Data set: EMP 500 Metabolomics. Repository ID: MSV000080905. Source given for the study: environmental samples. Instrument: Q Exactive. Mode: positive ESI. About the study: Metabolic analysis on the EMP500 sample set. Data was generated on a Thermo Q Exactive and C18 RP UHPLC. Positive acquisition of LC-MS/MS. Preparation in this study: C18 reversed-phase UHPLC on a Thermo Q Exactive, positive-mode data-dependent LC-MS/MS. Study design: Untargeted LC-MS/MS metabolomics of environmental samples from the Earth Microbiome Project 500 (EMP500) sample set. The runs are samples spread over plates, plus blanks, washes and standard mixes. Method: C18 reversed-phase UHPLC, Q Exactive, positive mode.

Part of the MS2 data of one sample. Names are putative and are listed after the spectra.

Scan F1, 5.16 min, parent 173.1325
strong (>30%): 131.0858 173.1326 [C13H17+ precursor]
medium (5-30%): 90.9032 130.0612 145.1012 149.9404
weak (<5%): 72.0448 91.0544 100.1120 117.0699 [C9H9+] 128.1434 129.0697 [C10H9+] 131.9298 132.0891 144.0936 158.1093
Scan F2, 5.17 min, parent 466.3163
strong (>30%): 69.0702 [C5H9+] 81.0700 [C6H9+] 93.0700 [C7H9+] 95.0856 [C7H11+] 105.0699 [C8H9+] 107.0856 [C8H11+] 109.1012 [C8H13+] 119.0856 [C9H11+] 121.1013 [C9H13+] 131.0857 133.1012 [C10H13+] 143.0858 [C11H11+] 145.1014 147.1169 [C11H15+] 157.1014 [C12H13+] 159.1169 [C12H15+] 161.1326 [C12H17+] 171.1170 [C13H15+] 173.1325 [C13H17+] 185.1325 [C14H17+] 187.1480 [C14H19+] 199.1483 [C15H19+] 213.1640 [C16H21+] 227.1792 [C17H23+] 269.2261 [C20H29+]
medium (5-30%): 67.0546 [C5H7+] 79.0544 [C6H7+] 83.0857 [C6H11+] 91.0543 [C7H7+] 117.0700 [C9H9+] 123.1171 [C9H15+] 129.0699 [C10H9+] 135.1169 [C10H15+] 175.1484 [C13H19+] 201.1640 [C15H21+] 398.2080
Scan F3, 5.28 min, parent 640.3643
strong (>30%): 294.1847 [C20H24NO+] 622.3547 [C38H45FN5O2+]
medium (5-30%): 69.0702 [C5H9+] 81.0701 [C6H9+] 93.0698 [C7H9+] 95.0858 [C7H11+] 105.0705 107.0855 [C8H11+] 109.1015 [C8H13+] 119.0857 121.1011 [C9H13+] 133.1015 143.0858 145.1017 147.1171 159.1178 175.1115 [C12H15O+] 183.1169 [C14H15+] 209.1324 [C16H17+] 239.1806 [C15H24FO+] 266.1533 [C18H20NO+] 268.1699 279.1599 [C17H19N4+] 280.1687 [C19H22NO+] 281.1784 282.1847 [C19H24NO+] 282.2227 295.1920 313.1782 [C18H23N3O2+•] 331.2793 [C23H36F+] 576.3496 [C37H43FN5+] 594.3574 [C37H46N4O3+•] 595.3652 [C37H47N4O3+] 604.3382 623.3571 640.3627 [C38H47FN5O3+ precursor]
Scan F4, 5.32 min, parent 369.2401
strong (>30%): 369.2399 [C22H34NaO3+ precursor]
medium (5-30%): 69.0702 [C5H9+] 81.0702 [C6H9+] 105.0698 [C8H9+] 107.0855 [C8H11+] 109.1012 [C8H13+] 119.0855 [C9H11+] 145.1012
weak (<5%): 57.0704 [C4H9+] 83.0104 [C2H4NaO2+] 83.0856 [C6H11+] 93.0698 [C7H9+] 95.0489 [C6H7O+] 95.0854 [C7H11+] 97.1014 [C7H13+] 121.1013 [C9H13+] 123.1165 [C9H15+] 131.0856 133.1013 [C10H13+] 135.1167 [C10H15+] 143.0855 [C11H11+] 147.1168 [C11H15+] 149.1324 [C11H17+] 157.1013 [C12H13+] 159.1169 [C12H15+] 161.1328 [C12H17+] 163.1482 [C12H19+] 171.1171 [C13H15+] 173.1329 [C13H17+] 175.1116 [C12H15O+] 175.1483 [C13H19+] 185.1331 [C14H17+] 213.1629 [C16H21+] 259.1552 287.2359 309.2163
Scan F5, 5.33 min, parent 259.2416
strong (>30%): 81.0700 [C6H9+] 95.0854 [C7H11+] 105.0699 [C8H9+] 109.1012 [C8H13+] 119.0854 [C9H11+] 133.1017 [C10H13+] 147.1168 [C11H15+] 259.2415 [C19H31+ precursor]
medium (5-30%): 57.0703 [C4H9+] 69.0703 [C5H9+] 71.0859 [C5H11+] 83.0857 [C6H11+] 93.0699 [C7H9+] 107.0609 107.0856 [C8H11+] 121.1013 [C9H13+] 123.1167 [C9H15+] 131.0856 135.1167 [C10H15+] 145.1007 149.1325 [C11H17+] 151.1478 [C11H19+] 161.1323 [C12H17+] 163.1473 [C12H19+] 175.1476 [C13H19+] 189.1629 [C14H21+] 203.1800 [C15H23+] 211.9608
weak (<5%): 52.0767 82.9703

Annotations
F1 (173.1325): Composition C13H17+; not identified further. Estimated probability 0.99.
Possible structures for C13H18O [M+H-H2O]+ (probability): 0.10 4,6,7-trimethyl-1,2,3,4-tetrahydronaphthalen-1-ol, Cc1cc2c(cc1C)C(O)CCC2C; 0.04 2,2,4,7-tetramethyl-1,3-dihydroinden-1-ol, Cc1ccc(C)c2c1CC(C)(C)C2O; 0.86 not listed
F2 (466.3163): Likely formula C26H40O6 ([M+NH4]+, ion C26H44NO6+). Class: Prenol lipids. Estimated probability 0.99.
F3 (640.3643): Formula C38H46FN5O3 ([M+H]+), rings plus double bonds: 18. No structure assigned.
F4 (369.2401): Likely formula C22H34O3 ([M+Na]+, ion C22H34NaO3+). Another ion of the same compound would help confirm this.
F5 (259.2416): Composition C19H31+; not identified further.
